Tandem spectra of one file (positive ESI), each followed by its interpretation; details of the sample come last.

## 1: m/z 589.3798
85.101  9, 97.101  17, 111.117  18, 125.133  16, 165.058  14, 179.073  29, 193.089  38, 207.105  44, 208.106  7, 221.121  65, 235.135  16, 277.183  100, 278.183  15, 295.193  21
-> The ion is C28H61O8S2+. (p = 0.96). RT = 4.6 min.
Assigned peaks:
  85.101 C6H13+
  97.101 C7H13+
  111.117 C8H15+
  125.133 C9H17+
  165.058 C6H13O3S+
  179.073 C7H15O3S+
  193.089 C8H17O3S+
  207.105 C9H19O3S+
  221.121 C10H21O3S+
  235.135 C11H23O3S+
  277.183 C14H29O3S+
  295.193 C14H31O4S+

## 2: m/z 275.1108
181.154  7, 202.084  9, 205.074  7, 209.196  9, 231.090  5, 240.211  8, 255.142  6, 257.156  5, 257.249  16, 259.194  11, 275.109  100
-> No confident match or formula. RT = 1.6 min

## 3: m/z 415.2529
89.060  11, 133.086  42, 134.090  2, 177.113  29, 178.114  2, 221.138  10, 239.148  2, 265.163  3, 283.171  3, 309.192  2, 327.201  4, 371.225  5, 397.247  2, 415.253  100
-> [M+H]+ of Nonaethylene glycol (C18H38O10); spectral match. OCCOCCOCCOCCOCCOCCOCCOCCOCCO. RT = 2.6 min.
Assigned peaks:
  89.060 C4H9O2+ (*CCOCCO)
  133.086 C6H13O3+ (*CCOCCOCCO)
  221.138 C10H21O5+ (*CCOCCOCCOCCOCCO)
  239.148 C10H23O6+ (*OCCOCCOCCOCCOCCO)
  265.163 C12H25O6+ (*CCOCCOCCOCCOCCOCCO)
  309.192 C14H29O7+ (*CCOCCOCCOCCOCCOCCOCCO)
  327.201 C14H31O8+ (*OCCOCCOCCOCCOCCOCCOCCO)
  371.225 C16H35O9+ loss of C2H4O
  415.253 precursor

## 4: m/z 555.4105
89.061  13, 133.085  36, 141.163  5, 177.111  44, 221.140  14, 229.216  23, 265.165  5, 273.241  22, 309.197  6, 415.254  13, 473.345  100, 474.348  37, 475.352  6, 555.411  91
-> C28H59O10+; most likely C28H58O10 as [M+H]+. No structure assigned. (p = 0.92). RT = 5.9 min.
Assigned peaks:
  89.061 C4H9O2+
  133.085 C6H13O3+
  141.163 C10H21+
  177.111 C8H17O4+
  229.216 C14H29O2+
  265.165 C12H25O6+
  273.241 C16H33O3+
  415.254 C18H39O10+
  473.345 C26H49O7+ loss of C2H10O3
  555.411 precursor
Possible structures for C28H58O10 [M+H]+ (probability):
  36% CCCCCCCCCCOCCOCCOCCOCCOCCOCCOCCOCCOCCO
  6% CCCCCCCCCCC(O)COCCOCCOCCOCCOCCOCCOCCOCCO
  3% CC(C)CCCCCCCOCCOCCOCCOCCOCCOCCOCCOCCOCCO
  3% CCCCCCC(CCC)OCCOCCOCCOCCOCCOCCOCCOCCOCCO
  52% not listed

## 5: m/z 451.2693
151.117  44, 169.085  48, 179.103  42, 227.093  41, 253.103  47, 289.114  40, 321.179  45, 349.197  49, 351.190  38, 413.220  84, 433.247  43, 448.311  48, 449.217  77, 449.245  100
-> Unknown. RT = 3.8 min

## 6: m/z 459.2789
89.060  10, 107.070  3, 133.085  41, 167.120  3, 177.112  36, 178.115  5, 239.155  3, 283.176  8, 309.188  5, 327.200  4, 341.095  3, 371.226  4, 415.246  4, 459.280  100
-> The ion is C20H43O11+. Class: Organooxygen compounds. (p = 1.00). RT = 2.6 min.
Assigned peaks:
  89.060 C4H9O2+
  107.070 C4H11O3+
  133.085 C6H13O3+
  177.112 C8H17O4+
  283.176 C12H27O7+
  309.188 C14H29O7+
  327.200 C14H31O8+
  371.226 C16H35O9+ loss of C4H8O2
  459.280 precursor

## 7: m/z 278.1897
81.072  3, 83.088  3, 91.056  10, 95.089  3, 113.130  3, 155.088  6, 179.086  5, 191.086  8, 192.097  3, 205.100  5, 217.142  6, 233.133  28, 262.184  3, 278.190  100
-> The ion is C20H24N+. (p = 1.00). RT = 4.3 min.
Assigned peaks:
  179.086 C14H11+ loss of C6H13N
  191.086 C15H11+ loss of C5H13N
  205.100 C16H13+ loss of C4H11N
  233.133 C18H17+ loss of C2H7N
  278.190 precursor

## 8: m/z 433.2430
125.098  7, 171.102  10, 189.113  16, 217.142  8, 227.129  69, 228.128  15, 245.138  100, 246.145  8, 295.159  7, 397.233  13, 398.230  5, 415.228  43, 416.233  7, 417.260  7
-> Best ion formula, uncertain: C21H37O9+. RT = 4.3 min.
Assigned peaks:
  171.102 C9H15O3+
  189.113 C9H17O4+
  217.142 C11H21O4+
  227.129 C12H19O4+
  245.138 C12H21O5+

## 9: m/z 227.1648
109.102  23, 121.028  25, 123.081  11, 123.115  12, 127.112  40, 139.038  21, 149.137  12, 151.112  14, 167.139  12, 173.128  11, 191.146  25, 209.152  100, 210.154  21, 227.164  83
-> C13H23O3+; most likely C13H22O3 as [M+H]+. No structure assigned. (p = 0.90). RT = 3.0 min.
Assigned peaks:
  109.102 C8H13+
  123.081 C8H11O+
  127.112 C8H15O+
  151.112 C10H15O+ loss of C3H8O2
  209.152 C13H21O2+ loss of H2O
  227.164 precursor

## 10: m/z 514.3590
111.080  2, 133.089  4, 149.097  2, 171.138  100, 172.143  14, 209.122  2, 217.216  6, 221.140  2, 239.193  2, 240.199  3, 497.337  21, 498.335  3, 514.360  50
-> C24H52NO10+; most likely C24H48O10 as [M+NH4]+. No structure assigned. (p = 0.96). RT = 5.0 min.
Assigned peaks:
  171.138 C10H19O2+
  217.216 C13H29O2+
  514.360 precursor
Possible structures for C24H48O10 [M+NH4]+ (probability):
  42% CCCCCCCC(=O)OCCOCCOCCOCCOCCOCCOCCOCCO
  23% CCCCC(CC)C(=O)OCCOCCOCCOCCOCCOCCOCCOCCO
  35% not listed

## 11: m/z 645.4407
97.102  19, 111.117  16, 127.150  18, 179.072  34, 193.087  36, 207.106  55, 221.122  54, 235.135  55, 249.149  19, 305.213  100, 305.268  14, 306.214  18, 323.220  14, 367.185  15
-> The ion is C32H69O8S2+. (p = 0.95). RT = 5.3 min.
Assigned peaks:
  97.102 C7H13+
  111.117 C8H15+
  193.087 C11H13O3+
  207.106 C9H19O3S+
  221.122 C10H21O3S+
  235.135 C11H23O3S+
  249.149 C15H21O3+
  305.268 C17H37O4+
  323.220 C19H31O4+

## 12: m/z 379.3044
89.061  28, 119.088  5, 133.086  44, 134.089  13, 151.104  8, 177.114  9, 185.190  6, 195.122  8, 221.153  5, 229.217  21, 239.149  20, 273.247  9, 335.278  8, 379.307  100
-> C20H43O6+; most likely C20H42O6 as [M+H]+. No structure assigned. (p = 0.93). RT = 5.9 min.
Assigned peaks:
  89.061 C4H9O2+
  133.086 C6H13O3+
  185.190 C12H25O+
  195.122 C8H19O5+
  229.217 C14H29O2+
  239.149 C10H23O6+
  335.278 C18H39O5+ loss of C2H4O
  379.307 precursor
Possible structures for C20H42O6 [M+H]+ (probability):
  52% 2-[2-[2-[2-(2-decoxyethoxy)ethoxy]ethoxy]ethoxy]ethanol, CCCCCCCCCCOCCOCCOCCOCCOCCO
  4% CCCCCCC(C)CCOCCOCCOCCOCCOCCO
  44% not listed

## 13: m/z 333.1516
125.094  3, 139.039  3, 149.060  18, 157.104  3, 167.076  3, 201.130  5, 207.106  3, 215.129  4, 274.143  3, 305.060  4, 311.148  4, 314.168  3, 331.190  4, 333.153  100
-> Unassigned. RT = 2.4 min

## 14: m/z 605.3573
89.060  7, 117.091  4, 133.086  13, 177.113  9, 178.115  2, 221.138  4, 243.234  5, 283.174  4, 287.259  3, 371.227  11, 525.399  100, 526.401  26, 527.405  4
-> C27H57O12S+; most likely C27H56O12S as [M+H]+. No structure assigned. Class: Organic sulfuric acids and derivatives. (p = 0.96). RT = 5.6 min.
Assigned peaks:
  89.060 C4H9O2+
  133.086 C6H13O3+
  177.113 C8H17O4+
  221.138 C10H21O5+
  371.227 C16H35O9+
  525.399 C27H57O9+ loss of SO3
Possible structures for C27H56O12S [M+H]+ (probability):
  22% CCCCCCCCCCCOCCOCCOCCOCCOCCOCCOCCOCCOS(=O)(=O)O (in silico)
  78% not listed

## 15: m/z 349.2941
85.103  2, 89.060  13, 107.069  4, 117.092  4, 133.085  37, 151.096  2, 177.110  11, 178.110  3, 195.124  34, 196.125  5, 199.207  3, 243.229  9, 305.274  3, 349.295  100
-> C19H41O5+; most likely C19H40O5 as [M+H]+. No structure assigned. Class: Organooxygen compounds. (p = 0.92). RT = 5.5 min.
Assigned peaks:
  107.069 C4H11O3+
  117.092 C6H13O2+
  151.096 C6H15O4+
  195.124 C8H19O5+
  199.207 C13H27O+
  349.295 precursor
Possible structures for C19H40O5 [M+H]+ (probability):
  7% 2-[2-[2-(2-undecoxyethoxy)ethoxy]ethoxy]ethanol, CCCCCCCCCCCOCCOCCOCCOCCO
  6% 2-[2-[2-(2-undecan-2-yloxyethoxy)ethoxy]ethoxy]ethanol, CCCCCCCCCC(C)OCCOCCOCCOCCO
  87% not listed

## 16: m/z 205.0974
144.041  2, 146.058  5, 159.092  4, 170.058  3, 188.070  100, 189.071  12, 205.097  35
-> C11H12N2O2, seen as [M+H]+. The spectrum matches Tryptophan, NC(Cc1c[nH]c2ccccc12)C(=O)O (MSI level 2). RT = 1.4 min.
Assigned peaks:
  159.092 C10H11N2+ tryptophan immonium
  188.070 C11H10NO2+ loss of NH3
  205.097 precursor

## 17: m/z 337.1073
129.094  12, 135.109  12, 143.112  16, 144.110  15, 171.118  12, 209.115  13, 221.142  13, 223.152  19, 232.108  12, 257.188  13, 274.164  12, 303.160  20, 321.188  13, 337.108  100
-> Unassigned. RT = 4.1 min

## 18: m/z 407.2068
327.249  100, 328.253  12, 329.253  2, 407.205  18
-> C17H36NaO7S+; most likely C17H36O7S as [M+Na]+. No structure assigned. (p = 0.94). RT = 5.4 min.
Assigned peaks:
  327.249 C17H36NaO4+ loss of SO3
  407.205 precursor
Possible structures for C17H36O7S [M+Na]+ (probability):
  46% 2-[2-(2-undecoxyethoxy)ethoxy]ethyl hydrogen sulfate, CCCCCCCCCCCOCCOCCOCCOS(=O)(=O)O
  54% not listed

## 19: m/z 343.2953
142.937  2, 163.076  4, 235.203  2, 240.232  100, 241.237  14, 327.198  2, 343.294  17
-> The ion is C19H39N2O3+. (p = 1.00). RT = 4.9 min.
Assigned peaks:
  240.232 C15H30NO+
  343.294 precursor

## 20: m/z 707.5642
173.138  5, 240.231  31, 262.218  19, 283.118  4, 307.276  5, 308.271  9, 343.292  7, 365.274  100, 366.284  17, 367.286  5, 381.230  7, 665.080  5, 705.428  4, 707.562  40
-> The ion is C38H76N4NaO6+. (p = 0.98). RT = 4.7 min.
Assigned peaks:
  173.138 C7H17N4O+
  240.231 C15H30NO+
  262.218 C17H28NO+
  307.276 C19H35N2O+
  343.292 C19H39N2O3+
  365.274 C16H37N4O5+
  366.284 C18H40NO6+
  707.562 precursor

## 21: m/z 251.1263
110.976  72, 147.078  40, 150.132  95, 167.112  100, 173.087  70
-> No annotation. RT = 2.4 min

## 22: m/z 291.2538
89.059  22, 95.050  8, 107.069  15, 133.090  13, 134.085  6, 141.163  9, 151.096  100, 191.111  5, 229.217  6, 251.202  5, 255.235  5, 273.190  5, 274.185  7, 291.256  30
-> C16H35O4+; most likely C16H34O4 as [M+H]+. No structure assigned. Class: Organooxygen compounds. (p = 0.93). RT = 5.9 min.
Assigned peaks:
  95.050 C6H7O+
  107.069 C4H11O3+
  141.163 C10H21+
  151.096 C6H15O4+
  229.217 C14H29O2+ loss of C2H6O2
Possible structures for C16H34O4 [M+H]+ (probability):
  48% 2-[2-(2-decoxyethoxy)ethoxy]ethanol, CCCCCCCCCCOCCOCCOCCO
  14% 2-[2-(2-decan-2-yloxyethoxy)ethoxy]ethanol, CCCCCCCCC(C)OCCOCCOCCO
  5% 2-[2-(2-decan-3-yloxyethoxy)ethoxy]ethanol, CCCCCCCC(CC)OCCOCCOCCO
  33% not listed

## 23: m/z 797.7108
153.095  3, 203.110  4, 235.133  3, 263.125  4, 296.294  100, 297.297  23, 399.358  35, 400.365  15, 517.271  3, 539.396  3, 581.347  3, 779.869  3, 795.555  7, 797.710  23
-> The ion is C46H93N4O6+. (p = 0.93). RT = 5.9 min.
Assigned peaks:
  296.294 C19H38NO+
  399.358 C23H47N2O3+
  797.710 precursor
Possible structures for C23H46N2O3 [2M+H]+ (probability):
  30% pendecamaine, CCCCCCCCCCCCCCCC(=O)NCCC[N+](C)(C)CC(=O)[O-]
  70% not listed

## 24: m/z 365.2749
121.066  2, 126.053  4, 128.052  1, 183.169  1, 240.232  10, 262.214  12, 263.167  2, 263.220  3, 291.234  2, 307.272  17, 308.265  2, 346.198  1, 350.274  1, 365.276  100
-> Lauramidopropyl betaine, CCCCCCCCCCCC(=O)NCCC[N+](C)(C)CC(=O)[O-] or a close isomer (C19H38N2O3, [M+Na]+). (p = 0.90). RT = 4.7 min.
Assigned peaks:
  121.066 C8H9O+
  126.053 C4H9NNaO2+
  240.232 C15H30NO+
  365.276 precursor
Possible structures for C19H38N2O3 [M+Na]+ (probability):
  90% Lauramidopropyl betaine, CCCCCCCCCCCC(=O)NCCC[N+](C)(C)CC(=O)[O-]
  10% not listed

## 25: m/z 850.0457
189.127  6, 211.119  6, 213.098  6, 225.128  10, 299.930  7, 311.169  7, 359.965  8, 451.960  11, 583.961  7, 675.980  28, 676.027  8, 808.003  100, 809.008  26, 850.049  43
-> Not annotated. RT = 3.4 min

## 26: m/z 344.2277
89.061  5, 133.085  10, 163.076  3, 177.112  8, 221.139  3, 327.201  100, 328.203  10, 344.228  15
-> Best structure, with high confidence: heptaethylene glycol, OCCOCCOCCOCCOCCOCCOCCO (C14H30O8, [M+NH4]+). (p = 0.97). RT = 2.3 min.
Assigned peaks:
  89.061 C4H9O2+ (*CCOCCO)
  133.085 C6H13O3+ (*CCOCCOCCO)
  177.112 C8H17O4+ (*CCOCCOCCOCCO)
  327.201 C14H31O8+ loss of NH3
  344.228 precursor
Possible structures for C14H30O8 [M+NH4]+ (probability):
  97% heptaethylene glycol, OCCOCCOCCOCCOCCOCCOCCO
  3% not listed

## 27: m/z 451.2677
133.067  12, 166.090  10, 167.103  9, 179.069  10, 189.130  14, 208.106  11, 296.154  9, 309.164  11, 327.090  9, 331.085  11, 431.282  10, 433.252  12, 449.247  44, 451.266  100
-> Not annotated. RT = 4.1 min

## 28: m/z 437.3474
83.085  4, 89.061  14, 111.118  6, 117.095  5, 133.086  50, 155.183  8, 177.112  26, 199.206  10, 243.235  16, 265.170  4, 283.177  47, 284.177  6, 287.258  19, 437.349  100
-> C23H49O7+; most likely C23H48O7 as [M+H]+. No structure assigned. (p = 0.91). RT = 5.6 min.
Assigned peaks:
  83.085 C6H11+
  89.061 C4H9O2+
  111.118 C8H15+
  133.086 C6H13O3+
  177.112 C8H17O4+
  199.206 C13H27O+
  283.177 C12H27O7+
  287.258 C17H35O3+
  437.349 precursor
Possible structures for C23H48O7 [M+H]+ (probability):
  40% CCCCCCCCCCCOCCOCCOCCOCCOCCOCCO
  60% not listed

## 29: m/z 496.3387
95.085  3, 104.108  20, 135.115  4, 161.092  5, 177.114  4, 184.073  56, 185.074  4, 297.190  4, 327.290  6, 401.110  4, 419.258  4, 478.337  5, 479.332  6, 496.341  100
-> Fragments are those of a lysophosphatidylcholine. Mass fits LPC 16:0, C24H50NO7P, as [M+H]+. RT = 5.9 min.
Assigned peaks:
  95.085 C7H11+
  104.108 C5H14NO+
  184.073 C5H15NO4P+
  327.290 C20H39O3+
  419.258 C21H40O6P+ loss of C3H11NO
  496.341 precursor

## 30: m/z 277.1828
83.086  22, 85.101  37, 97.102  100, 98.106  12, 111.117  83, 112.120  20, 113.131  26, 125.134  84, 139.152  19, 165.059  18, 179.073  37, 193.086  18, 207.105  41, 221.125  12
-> The ion is C14H29O3S+. (p = 0.97). RT = 4.6 min.
Assigned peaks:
  83.086 C6H11+
  85.101 C6H13+
  97.102 C7H13+
  111.117 C8H15+
  113.131 C8H17+
  165.059 C6H13O3S+
  179.073 C7H15O3S+ loss of C7H14
  207.105 C9H19O3S+ loss of C5H10

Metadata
Organism: Homo sapiens
MS platform: maXis
Preparation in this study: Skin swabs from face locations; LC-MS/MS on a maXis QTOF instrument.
Time: day 1, 24 hours after first use
Material: facial skin swab
Treatment: Colgate facial cleanser
Study: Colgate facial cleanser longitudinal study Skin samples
Tags: Facial cleanser, skin, temporal
Repository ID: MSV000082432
